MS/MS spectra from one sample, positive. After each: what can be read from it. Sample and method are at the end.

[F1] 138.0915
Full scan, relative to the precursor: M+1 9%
• 93.070|1 = C7H9+ loss of CH3NO
• 96.081|1 = C6H10N+ loss of C2H2O
• 110.097|1 = C7H12N+ loss of CO
• 120.081|1 = C8H10N+ loss of H2O
• 138.091|100 = C8H12NO+ (precursor)
Result: Ion formula C8H12NO+; adduct and structure open. Eluted at 276 s. Collision energy 30.

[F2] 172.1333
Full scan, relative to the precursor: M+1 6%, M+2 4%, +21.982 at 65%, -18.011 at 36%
• 69.071|11 = C5H9+
• 72.045|8 = C3H6NO+
• 84.081|30 = C5H10N+ loss of C4H8O2
• 92.104|11
• 112.076|100 = C6H10NO+ loss of C3H8O
• 112.084|15
• 114.091|10 = C6H12NO+ loss of C3H6O
• 126.091|8 = C7H12NO+ loss of C2H6O
• 130.086|21 = C6H12NO2+ loss of C3H6
• 154.123|36 = C9H16NO+ loss of H2O
• 172.133|81 = C9H18NO2+ (precursor)
Result: Ion C9H18NO2+, likely [M+H]+ of C9H17NO2; structure open. Eluted at 278 s. Collision energy 30.

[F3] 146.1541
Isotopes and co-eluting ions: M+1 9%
• 58.066|21 = C3H8N+ loss of C5H12O
• 62.061|4 = C2H8NO+ loss of C6H12
• 86.097|49 = C5H12N+ loss of C3H8O
• 100.113|34 = C6H14N+ loss of C2H6O
• 104.107|49 = C5H14NO+ loss of C3H6
• 114.128|2 = C7H16N+ loss of CH4O
• 128.143|4 = C8H18N+ loss of H2O
• 129.151|2
• 146.154|100 = C8H20NO+ (precursor)
Result: Ion C8H20NO+, likely [M+H]+ of C8H19NO; structure open. Class: Organonitrogen compounds. Eluted at 280 s. Collision energy 30.
Possible structures for C8H19NO [M+H]+ (probability): N-ethyl-N-propylpropan-1-amine oxide, CCC[N+]([O-])(CC)CCC 31%; CCCC[N+](C)([O-])CCC (in silico) 6%; not listed 63%

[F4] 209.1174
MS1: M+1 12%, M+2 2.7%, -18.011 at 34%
• 107.050|8 = C7H7O+
• 121.101|5 = C9H13+ loss of C3H4O3
• 135.081|100 = C9H11O+ loss of C3H6O2
• 149.023|92
• 209.117|23 = C12H17O3+ (precursor)
Result: Ion formula C12H17O3+; adduct and structure open. May be an in-source fragment. Eluted at 282 s. Collision energy 30.

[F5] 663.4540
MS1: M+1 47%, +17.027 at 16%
• 54.048|7
• 56.056|6
• 92.104|9
• 95.911|8
• 306.075|9
• 383.142|17 = C22H24O4P+
• 439.205|57 = C26H32O4P+
• 495.266|100
• 551.328|54
• 570.641|10
• 607.381|11
• 630.167|10
Result: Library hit: Tris(2,4-di-tert-butylphenyl)phosphate; C42H63O4P; [M+H]+; CC(C)(C)c1ccc(OP(=O)(Oc2ccc(C(C)(C)C)cc2C(C)(C)C)Oc2ccc(C(C)(C)C)cc2C(C)(C)C)c(C(C)(C)C)c1. Belongs to Organic phosphoric acids and derivatives. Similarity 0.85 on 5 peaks. Eluted at 283 s. Collision energy 30.

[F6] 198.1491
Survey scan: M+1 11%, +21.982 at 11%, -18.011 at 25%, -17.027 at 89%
• 92.102|6
• 98.097|13 = C6H12N+
• 101.060|11 = C5H9O2+ loss of C6H11N
• 121.101|12 = C9H13+ loss of C2H7NO2
• 122.097|7 = C8H12N+ loss of C3H8O2
• 123.081|100 = C8H11O+ loss of C3H9NO
• 138.091|6
• 141.091|7
• 181.122|32 = C11H17O2+ loss of NH3
• 198.149|49 = C11H20NO2+ (precursor)
Result: Ion formula C11H20NO2+; adduct and structure open. Eluted at 285 s. Collision energy 30.

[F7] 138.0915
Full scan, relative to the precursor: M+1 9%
• 92.101|1
• 96.081|1 = C6H10N+ loss of C2H2O
• 110.097|1 = C7H12N+ loss of CO
• 120.081|1 = C8H10N+ loss of H2O
• 138.091|100 = C8H12NO+ (precursor)
Result: Ion formula C8H12NO+; adduct and structure open. Eluted at 286 s. Collision energy 30.

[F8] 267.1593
• 92.101|27
• 97.065|33 = C6H9O+
• 98.031|30
• 109.065|47 = C7H9O+
• 111.081|29 = C7H11O+
• 121.101|36 = C9H13+
• 123.081|100 = C8H11O+
• 169.086|51 = C9H13O3+ loss of C6H10O
Result: Ion formula C15H23O4+; adduct and structure open. Eluted at 286 s. Collision energy 30.

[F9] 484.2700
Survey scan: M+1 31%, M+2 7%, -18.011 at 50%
• 83.086|11 = C6H11+
• 83.885|9
• 88.113|35
• 91.055|12 = C7H7+
• 135.081|67 = C9H11O+
• 209.117|100 = C12H17O3+
• 351.993|10
Result: Ion formula C28H38NO6+; adduct and structure open. Eluted at 287 s. Collision energy 30.

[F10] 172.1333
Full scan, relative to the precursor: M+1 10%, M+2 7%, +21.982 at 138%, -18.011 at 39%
• 58.066|17 = C3H8N+
• 84.082|20 = C5H10N+ loss of C4H8O2
• 112.076|67 = C6H10NO+ loss of C3H8O
• 130.086|23 = C6H12NO2+ loss of C3H6
• 154.123|80 = C9H16NO+ loss of H2O
• 172.133|100 = C9H18NO2+ (precursor)
Result: Ion C9H18NO2+, likely [M+H]+ of C9H17NO2; structure open. Eluted at 289 s. Collision energy 30.

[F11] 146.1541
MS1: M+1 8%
• 58.066|22 = C3H8N+ loss of C5H12O
• 62.061|4 = C2H8NO+ loss of C6H12
• 72.082|9 = C4H10N+ loss of C4H10O
• 86.097|51 = C5H12N+ loss of C3H8O
• 90.092|3 = C4H12NO+ loss of C4H8
• 100.113|33 = C6H14N+ loss of C2H6O
• 104.108|52 = C5H14NO+ loss of C3H6
• 112.113|2 = C7H14N+ loss of CH6O
• 114.128|3 = C7H16N+ loss of CH4O
• 128.143|5 = C8H18N+ loss of H2O
• 146.154|100 = C8H20NO+ (precursor)
Result: Ion C8H20NO+, likely [M+H]+ of C8H19NO; structure open. Class: Organonitrogen compounds. Eluted at 289 s. Collision energy 30.
Possible structures for C8H19NO [M+H]+ (probability): N-ethyl-N-propylpropan-1-amine oxide, CCC[N+]([O-])(CC)CCC 31%; CCCC[N+](C)([O-])CCC (in silico) 6%; not listed 63%

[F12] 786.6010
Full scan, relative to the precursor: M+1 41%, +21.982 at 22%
• 92.103|31
• 118.156|33
• 184.074|100 = C5H15NO4P+
• 374.007|31
• 481.342|37
• 752.431|36
• 757.016|33
Result: Level 3: PC 36:2 | C44H84NO8P | [M+H]+. Only the total of carbons and double bonds is known. Eluted at 290 s. Collision energy 30.

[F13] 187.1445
• 60.082|21 = C3H10N+
• 71.091|9
• 72.944|10
• 74.932|8
• 92.104|18
• 104.993|23
• 123.117|10
• 127.075|14 = C7H11O2+ loss of C2H8N2
• 145.097|100 = C6H13N2O2+ loss of C3H6
• 187.146|17 = C9H19N2O2+ (precursor)
Result: Ion formula C9H19N2O2+; adduct and structure open. This ion alone may not settle the call. Eluted at 290 s. Collision energy 30.

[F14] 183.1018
• 71.086|14 = C5H11+
• 95.086|26 = C7H11+ loss of C3H4O3
• 123.081|100 = C8H11O+ loss of C2H4O2
• 137.096|20 = C9H13O+ loss of CH2O2
• 147.081|13 = C10H11O+ loss of 2 H2O
• 159.018|12
• 183.102|18 = C10H15O3+ (precursor)
Result: Ion formula C10H15O3+; adduct and structure open. Eluted at 291 s. Collision energy 30.
Possible structures for C10H14O3 [M+H]+ (probability): methyl 2,6-dimethyl-4-oxocyclohex-2-ene-1-carboxylate, COC(=O)C1C(C)=CC(=O)CC1C 17%; methyl 2-(3,4-dimethyl-2-oxocyclopent-3-en-1-yl)acetate, COC(=O)CC1CC(C)=C(C)C1=O 9%; (1,4-dimethyl-2-oxocyclohex-3-en-1-yl) acetate, CC(=O)OC1(C)CCC(C)=CC1=O 5%; not listed 69%

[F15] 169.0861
• 69.071|6 = C5H9+
• 81.071|36 = C6H9+ loss of C3H4O3
• 86.097|10
• 95.086|10 = C7H11+ loss of C2H2O3
• 109.065|100 = C7H9O+ loss of C2H4O2
• 109.077|13
• 109.101|6
• 110.060|17
• 110.068|8
• 111.044|9 = C6H7O2+ loss of C3H6O
• 123.081|55 = C8H11O+ loss of CH2O2
• 123.117|12
• 127.087|10
• 127.095|7
• 169.086|12 = C9H13O3+ (precursor)
Result: Ion C9H13O3+, likely [M+H]+ of C9H12O3; structure open. Eluted at 292 s. Collision energy 30.
Possible structures for C9H12O3 [M+H]+ (probability): 3-methyl-2-(3-oxobutyl)-2H-furan-5-one, CC(=O)CCC1OC(=O)C=C1C 40%; 3,5-dimethyl-5-(2-oxopropyl)furan-2-one, CC(=O)CC1(C)C=C(C)C(=O)O1 10%; CC(=O)CCC1=C(C)COC1=O (in silico) 5%; not listed 45%

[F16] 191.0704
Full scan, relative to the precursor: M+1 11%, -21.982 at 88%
• 92.103|6
• 149.023|100 = C8H5O3+ loss of C3H6
Result: Ion formula C11H11O3+; adduct and structure open. Eluted at 293 s. Collision energy 30.
Possible structures for C11H12O4 [M+H-H2O]+ (probability): 2-propoxycarbonylbenzoic acid, CCCOC(=O)c1ccccc1C(=O)O 12%; not listed 88%

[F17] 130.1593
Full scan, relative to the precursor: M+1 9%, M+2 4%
• 74.097|5 = C4H12N+ loss of C4H8
• 86.097|2 = C5H12N+ loss of C3H8
• 88.076|2
• 88.113|46 = C5H14N+ loss of C3H6
• 130.159|100 = C8H20N+ (precursor)
Result: Ion formula C8H20N+; adduct and structure open. Class: Organonitrogen compounds. Eluted at 294 s. Collision energy 30.

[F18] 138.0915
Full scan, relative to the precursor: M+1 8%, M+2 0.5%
• 93.071|1 = C7H9+ loss of CH3NO
• 110.097|1 = C7H12N+ loss of CO
• 120.081|1 = C8H10N+ loss of H2O
• 121.089|1 = C8H11N+•
• 138.091|100 = C8H12NO+ (precursor)
Result: Ion formula C8H12NO+; adduct and structure open. Eluted at 295 s. Collision energy 30.
Possible structures for C8H11NO [M+H]+ (probability): 1,2,3,4,5,6-hexahydroindol-7-one, O=C1CCCC2=C1NCC2 3%; N-(2-ethenylcyclohex-2-en-1-ylidene)hydroxylamine, C=CC1=CCCCC1=NO 3%; 1,2,3,4,5,6-hexahydro-7H-cyclopenta[b]pyridin-7-one, O=C1CCC2=C1NCCC2 3%; Phenylethanolamine, NCC(O)c1ccccc1 3%; not listed 88%

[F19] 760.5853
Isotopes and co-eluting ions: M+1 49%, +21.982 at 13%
• 76.911|28
• 85.948|27
• 184.074|100 = C5H15NO4P+
• 192.859|28
• 325.766|31
• 589.949|33
Result: Lipid: PC 34:1 (C42H82NO8P, [M+H]+). Eluted at 295 s. Collision energy 30.

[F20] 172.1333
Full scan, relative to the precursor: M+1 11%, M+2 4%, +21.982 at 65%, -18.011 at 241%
• 58.066|15 = C3H8N+
• 69.071|12 = C5H9+
• 72.082|25 = C4H10N+
• 84.082|15 = C5H10N+ loss of C4H8O2
• 89.071|9
• 109.101|10 = C8H13+ loss of CH5NO2
• 111.117|22 = C8H15+ loss of CH3NO2
• 112.076|32 = C6H10NO+ loss of C3H8O
• 154.123|100 = C9H16NO+ loss of H2O
• 172.133|94 = C9H18NO2+ (precursor)
Result: Ion formula C9H18NO2+; adduct and structure open. Eluted at 297 s. Collision energy 30.

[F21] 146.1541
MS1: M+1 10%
• 58.066|18 = C3H8N+ loss of C5H12O
• 62.061|5 = C2H8NO+ loss of C6H12
• 72.082|3 = C4H10N+ loss of C4H10O
• 86.097|54 = C5H12N+ loss of C3H8O
• 92.104|2
• 100.113|30 = C6H14N+ loss of C2H6O
• 104.108|45 = C5H14NO+ loss of C3H6
• 114.128|3 = C7H16N+ loss of CH4O
• 128.107|6
• 128.144|12 = C8H18N+ loss of H2O
• 129.152|2
• 146.154|100 = C8H20NO+ (precursor)
Result: Ion C8H20NO+, likely [M+H]+ of C8H19NO; structure open. Class: Organonitrogen compounds. Eluted at 298 s. Collision energy 30.
Possible structures for C8H19NO [M+H]+ (probability): N-ethyl-N-propylpropan-1-amine oxide, CCC[N+]([O-])(CC)CCC 31%; CCCC[N+](C)([O-])CCC (in silico) 6%; not listed 63%

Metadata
Source: Homo sapiens
Instrument: Thermo Q Exactive Orbitrap
Material: melanoma cells
Extract: methanol
Strain: A375
Method: positive ion mode, C18 reversed phase
This injection: chromatography: Reversed phase; Phenomenex Kinetex C18 (30 x 2.1mm,1.7 um)
Project: Ranolazine induced metabolic rewiring improves melanoma responses to targeted therapy and immunotherapy - lipidomics
